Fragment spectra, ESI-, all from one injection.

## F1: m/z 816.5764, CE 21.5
# s (over 50%)
279.2329 [C18H31O2-]; 756.5553 [C42H79NO8P- loss of C2H4O2]
# m (10 to 50%)
269.2485 [C17H33O2-]
# w (up to 10%)
84.0641; 279.2616; 494.3288
Annotation: Head-group and chain ions give phosphatidylcholine: PC 17:0_18:2, C43H82NO8P, [M+HCOO]-. Chain lengths come from the fragments; sn-positions and double-bond positions are open. Retention 849 s.

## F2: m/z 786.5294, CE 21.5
# s (over 50%)
419.2568 [C21H40O6P-]; 699.4971 [C39H72O8P- loss of C3H5NO2]
# m (10 to 50%)
279.2328 [C18H31O2-]; 283.2632 [C18H35O2-]; 415.2246 [C21H36O6P-]; 437.2688 [C24H40NO4P-•]; 786.5248 [C42H77NO10P- (precursor)]
# w (up to 10%)
78.9576; 152.9952 [C3H6O5P-]; 447.7993; 568.4247
Annotation: The ion is C42H77NO10P-. Likely class: Glycerophospholipids. Retention 834 s.

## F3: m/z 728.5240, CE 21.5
# s (over 50%)
279.2329 [C18H31O2-]
# m (10 to 50%)
269.2486 [C17H33O2-]; 728.5236 [C40H75NO8P- (precursor)]
# w (up to 10%)
466.2937 [C22H45NO7P-]
Annotation: Level 3: PE 17:0_18:2 | C40H76NO8P | [M-H]-. Retention 861 s.

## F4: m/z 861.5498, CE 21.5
# s (over 50%)
861.5496 [C45H82O13P- (precursor)]
# w (up to 10%)
71.9388; 93.9643; 130.9102; 241.0116 [C6H10O8P-]; 283.2652; 300.9458; 419.2578; 581.3077 [C27H50O11P-]; 759.9290
Annotation: Ion C45H82O13P-, likely [M-H]- of C45H83O13P; structure open. Likely class: Glycerophospholipids. Retention 815 s.

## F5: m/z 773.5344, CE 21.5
# s (over 50%)
773.5320 [C42H78O10P- (precursor)]
# m (10 to 50%)
279.2334 [C18H31O2-]; 283.2650 [C18H35O2-]
# w (up to 10%)
93.8806; 152.9942
Annotation: Ion C42H78O10P-, likely [M-H]- of C42H79O10P; structure open. Likely class: Glycerophospholipids. Retention 849 s.

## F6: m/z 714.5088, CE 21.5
# s (over 50%)
279.2328 [C18H31O2-]
# m (10 to 50%)
255.2331 [C16H31O2-]; 714.5099 [C39H73NO8P- (precursor)]
# w (up to 10%)
51.9867; 219.2121 [C16H27-]; 452.2793 [C21H43NO7P-]; 698.0007
Annotation: Ion C39H73NO8P-, likely [M-H]- of C39H74NO8P; structure open. Likely class: Glycerophospholipids. Retention 834 s.

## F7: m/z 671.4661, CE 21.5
# s (over 50%)
255.2329 [C16H31O2-]; 391.2253 [C19H36O6P-]; 671.4672 [C37H68O8P- (precursor)]
# m (10 to 50%)
78.9574; 152.9951 [C3H6O5P-]; 279.2329 [C18H31O2-]; 409.2358 [C19H38O7P-]; 415.2245 [C21H36O6P-]
# w (up to 10%)
54.9689; 433.2361 [C21H38O7P-]; 465.2828; 491.2917
Annotation: phosphatidic acid; PA 16:0_18:2; C37H69O8P; [M-H]-. Retention 859 s.

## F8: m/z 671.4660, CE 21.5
# s (over 50%)
255.2327 [C16H31O2-]; 391.2256 [C19H36O6P-]; 671.4660 [C37H68O8P- (precursor)]
# m (10 to 50%)
78.9575; 152.9947; 279.2329 [C18H31O2-]; 409.2357 [C19H38O7P-]; 415.2251 [C21H36O6P-]
Annotation: phosphatidic acid; PA 16:0_18:2; C37H69O8P; [M-H]-. Double-bond positions are not determined. Retention 786 s.

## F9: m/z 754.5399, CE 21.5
# s (over 50%)
279.2331 [C18H31O2-]; 295.2641 [C19H35O2-]; 754.5407 [C42H77NO8P- (precursor)]
# m (10 to 50%)
219.1814
# w (up to 10%)
148.8955; 219.2003; 242.2982; 281.2459; 360.2018; 476.2818
Annotation: Ion C42H77NO8P-, likely [M-H]- of C42H78NO8P; structure open. Likely class: Glycerophospholipids. Retention 856 s.

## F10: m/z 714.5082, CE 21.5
# s (over 50%)
279.2329 [C18H31O2-]
# m (10 to 50%)
255.2327 [C16H31O2-]; 714.5084 [C39H73NO8P- (precursor)]
# w (up to 10%)
267.2322 [C17H31O2-]; 452.2741
Annotation: Ion C39H73NO8P-, likely [M-H]- of C39H74NO8P; structure open. Likely class: Glycerophospholipids. Retention 824 s.

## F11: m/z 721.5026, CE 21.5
# s (over 50%)
255.2328 [C16H31O2-]; 721.5032 [C38H74O10P- (precursor)]
# w (up to 10%)
152.9948; 391.2252 [C19H36O6P-]; 465.2635; 483.2744
Annotation: [M-H]- of PG 16:0_16:0, C38H75O10P (rule-based lipid annotation). The spectrum gives chain length, not branching or attachment site. Retention 803 s.

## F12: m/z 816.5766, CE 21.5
# s (over 50%)
756.5546 [C42H79NO8P- loss of C2H4O2]
# m (10 to 50%)
269.2486 [C17H33O2-]; 279.2330 [C18H31O2-]; 293.2482 [C19H33O2-]
# w (up to 10%)
84.0636; 756.4161
Annotation: PC 17:0_18:2, C43H82NO8P, [M+HCOO]-; phosphatidylcholine by its class-specific fragments. Chain lengths come from the fragments; sn-positions and double-bond positions are open. Retention 808 s.

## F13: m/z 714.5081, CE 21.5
# s (over 50%)
279.2329 [C18H31O2-]
# m (10 to 50%)
255.2328 [C16H31O2-]; 714.5080 [C39H73NO8P- (precursor)]
# w (up to 10%)
452.2782 [C21H43NO7P-]
Annotation: Lipid: PE 16:0_18:2 (C39H74NO8P, [M-H]-). Retention 803 s.

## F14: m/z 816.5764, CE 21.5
# s (over 50%)
279.2329 [C18H31O2-]; 756.5550 [C42H79NO8P- loss of C2H4O2]
# m (10 to 50%)
269.2487 [C17H33O2-]
# w (up to 10%)
84.0642; 494.3250 [C24H49NO7P-]
Annotation: PC 17:0_18:2, C43H82NO8P, [M+HCOO]-; phosphatidylcholine by its class-specific fragments. Double-bond positions are not determined. Retention 829 s.

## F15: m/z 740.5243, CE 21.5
# s (over 50%)
277.2173 [C18H29O2-]; 740.5273 [C41H75NO8P- (precursor)]
# m (10 to 50%)
279.2330 [C18H31O2-]; 283.2643 [C18H35O2-]
# w (up to 10%)
249.0435; 281.2484 [C18H33O2-]; 462.3000 [C23H45NO6P-]; 480.3087 [C23H47NO7P-]
Annotation: phosphatidylethanolamine; PE 18:0_18:3; C41H76NO8P; [M-H]-. Double-bond positions are not determined. Retention 847 s.

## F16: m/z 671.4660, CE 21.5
# s (over 50%)
255.2329 [C16H31O2-]; 391.2256 [C19H36O6P-]; 671.4662 [C37H68O8P- (precursor)]
# m (10 to 50%)
78.9575; 152.9947; 279.2327 [C18H31O2-]; 409.2351 [C19H38O7P-]; 415.2253 [C21H36O6P-]
# w (up to 10%)
433.2364 [C21H38O7P-]
Annotation: Lipid: PA 16:0_18:2 (C37H69O8P, [M-H]-). Retention 818 s.

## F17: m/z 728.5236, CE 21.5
# s (over 50%)
279.2329 [C18H31O2-]; 293.2487 [C19H33O2-]; 728.5241 [C40H75NO8P- (precursor)]
# m (10 to 50%)
158.9742; 255.2336 [C16H31O2-]; 269.2487 [C17H33O2-]
# w (up to 10%)
80.9491; 115.9192; 466.2934 [C22H45NO7P-]
Annotation: phosphatidylethanolamine; PE 35:2; C40H76NO8P; [M-H]-. Only the total of carbons and double bonds is known. Retention 840 s.

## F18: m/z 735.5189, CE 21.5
# s (over 50%)
735.5185 [C39H76O10P- (precursor)]
# m (10 to 50%)
255.2331 [C16H31O2-]; 269.2486 [C17H33O2-]
# w (up to 10%)
71.1055; 77.9050; 152.9946; 257.7472; 312.0774; 403.0021; 418.8058; 528.2552
Annotation: Fragments are those of a phosphatidylglycerol (or its isomer BMP). Mass fits PG 16:0_17:0, C39H77O10P, as [M-H]-. Retention 839 s.

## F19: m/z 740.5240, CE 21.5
# s (over 50%)
279.2330 [C18H31O2-]
# m (10 to 50%)
281.2487 [C18H33O2-]; 740.5220 [C41H75NO8P- (precursor)]
# w (up to 10%)
478.2937 [C23H45NO7P-]
Annotation: Ion C41H75NO8P-, likely [M-H]- of C41H76NO8P; structure open. Likely class: Glycerophospholipids. Retention 807 s.

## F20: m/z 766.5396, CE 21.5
# s (over 50%)
279.2329 [C18H31O2-]; 766.5408 [C43H77NO8P- (precursor)]
# m (10 to 50%)
307.2648 [C20H35O2-]
Annotation: Ion C43H77NO8P-, likely [M-H]- of C43H78NO8P; structure open. Likely class: Glycerophospholipids. Retention 833 s.

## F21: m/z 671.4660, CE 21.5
# s (over 50%)
255.2330 [C16H31O2-]; 391.2257 [C19H36O6P-]; 671.4664 [C37H68O8P- (precursor)]
# m (10 to 50%)
78.9576; 152.9947; 279.2327 [C18H31O2-]; 409.2369 [C19H38O7P-]; 415.2245 [C21H36O6P-]
Annotation: Level 3: PA 16:0_18:2 | C37H69O8P | [M-H]-. Retention 828 s.

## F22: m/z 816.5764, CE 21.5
# s (over 50%)
279.2329 [C18H31O2-]; 756.5554 [C42H79NO8P- loss of C2H4O2]
# m (10 to 50%)
269.2486 [C17H33O2-]
# w (up to 10%)
84.0642; 494.3285
Annotation: Lipid: PC 17:0_18:2 (C43H82NO8P, [M+HCOO]-). Double-bond positions are not determined. Retention 839 s.

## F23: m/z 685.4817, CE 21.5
# s (over 50%)
269.2485 [C17H33O2-]; 405.2411 [C20H38O6P-]; 685.4810 [C38H70O8P- (precursor)]
# m (10 to 50%)
78.9575; 152.9949 [C3H6O5P-]; 279.2326 [C18H31O2-]; 415.2261 [C21H36O6P-]; 423.2514 [C20H40O7P-]
# w (up to 10%)
68.9398; 68.9425; 68.9451; 68.9477; 68.9503; 218.9595; 391.2262 [C19H36O6P-]; 433.2379; 607.3579
Annotation: Level 3: PA 17:0_18:2 | C38H71O8P | [M-H]-. Double-bond positions are not determined. Retention 852 s.

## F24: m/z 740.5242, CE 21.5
# s (over 50%)
279.2329 [C18H31O2-]; 281.2485 [C18H33O2-]
# m (10 to 50%)
740.5241 [C41H75NO8P- (precursor)]
# w (up to 10%)
478.2938 [C23H45NO7P-]
Annotation: phosphatidylethanolamine; PE 18:1_18:2; C41H76NO8P; [M-H]-. Chain lengths come from the fragments; sn-positions and double-bond positions are open. Retention 827 s.

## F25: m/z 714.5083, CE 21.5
# s (over 50%)
253.2171 [C16H29O2-]; 279.2328 [C18H31O2-]; 714.5082 [C39H73NO8P- (precursor)]
# m (10 to 50%)
255.2331 [C16H31O2-]; 281.2485 [C18H33O2-]
# w (up to 10%)
158.9743; 452.2765
Annotation: The ion is C39H73NO8P-. Likely class: Glycerophospholipids. Retention 793 s.

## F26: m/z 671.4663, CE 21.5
# s (over 50%)
255.2327 [C16H31O2-]; 391.2256 [C19H36O6P-]; 671.4656 [C37H68O8P- (precursor)]
# m (10 to 50%)
78.9575; 152.9947; 279.2328 [C18H31O2-]; 409.2359 [C19H38O7P-]; 415.2260 [C21H36O6P-]
Annotation: Fragments are those of a phosphatidic acid. Mass fits PA 16:0_18:2, C37H69O8P, as [M-H]-. Retention 807 s.

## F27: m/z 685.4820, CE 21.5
# s (over 50%)
269.2492 [C17H33O2-]; 405.2403 [C20H38O6P-]; 685.4803 [C38H70O8P- (precursor)]
# m (10 to 50%)
78.9574; 152.9949 [C3H6O5P-]; 279.2329 [C18H31O2-]; 415.2254 [C21H36O6P-]; 423.2518 [C20H40O7P-]
# w (up to 10%)
240.1333; 467.6557; 525.6290; 537.6760
Annotation: phosphatidic acid; PA 17:0_18:2; C38H71O8P; [M-H]-. Double-bond positions are not determined. Retention 831 s.

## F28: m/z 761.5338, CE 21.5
# s (over 50%)
761.5351 [C41H78O10P- (precursor)]
# m (10 to 50%)
269.2488 [C17H33O2-]; 281.2478 [C18H33O2-]; 295.2639 [C19H35O2-]
# w (up to 10%)
60.0381; 71.1057; 145.1250; 246.7365; 255.2325 [C16H31O2-]; 438.9935
Annotation: Ion C41H78O10P-, likely [M-H]- of C41H79O10P; structure open. Likely class: Glycerophospholipids. Retention 857 s.

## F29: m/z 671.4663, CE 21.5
# s (over 50%)
255.2328 [C16H31O2-]; 391.2260 [C19H36O6P-]; 671.4663 [C37H68O8P- (precursor)]
# m (10 to 50%)
78.9575; 152.9948 [C3H6O5P-]; 279.2330 [C18H31O2-]; 409.2350 [C19H38O7P-]; 415.2239
# w (up to 10%)
392.2306
Annotation: [M-H]- of PA 16:0_18:2, C37H69O8P (rule-based lipid annotation). Chain lengths come from the fragments; sn-positions and double-bond positions are open. Retention 849 s.

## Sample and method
Species: Solanum lycopersicum
Mass spectrometer: Thermo Q Exactive Plus Orbitrap
Material: roots
Method: C30 reversed phase, negative mode
Treatment: control (no waterlogging)
Extract: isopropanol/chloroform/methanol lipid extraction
Strain: Moneymaker
Run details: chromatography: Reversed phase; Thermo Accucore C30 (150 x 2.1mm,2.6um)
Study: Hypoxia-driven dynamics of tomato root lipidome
